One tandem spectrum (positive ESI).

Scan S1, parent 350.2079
84.0810	100	C5H10N+
304.2021	45	C17H26N3O2+
350.2078	35	C18H28N3O4+ precursor
334.2133	31
70.0654	29	C4H8N+
86.0966	26	C5H12N+
175.1235	21	C11H15N2+
193.1343	16	C11H17N2O+
199.0970	14	C10H15O4+
166.0866	11	C9H12NO2+
124.0759	11	C7H10NO+
90.9767	10
181.0865	10	C10H13O3+
150.1281	9	C10H16N+
180.1021	9	C10H14NO2+
193.7731	8
120.0810	8	C8H10N+
288.1937	8
182.0817	7	C9H12NO3+
221.1285	7	C12H17N2O2+
148.1123	7	C10H14N+
105.1123	7
95.0856	6	C7H11+
88.9720	6
91.1022	6
145.1081	6
72.0811	6	C4H10N+
55.9763	6
What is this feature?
The ion is C18H28N3O4+. (p = 0.97). Retention time: 3.0 min.

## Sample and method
Organism or sample type: Homo sapiens
Instrument: Q Exactive
Preparation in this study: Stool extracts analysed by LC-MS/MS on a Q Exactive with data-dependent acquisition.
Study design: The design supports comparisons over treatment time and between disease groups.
Time: week 2
Clinical group: Crohn's disease
Material: feces
Study: Untargeted Metabolomics Samples UCSD
Tags: untargeted metabolomics, LCMS
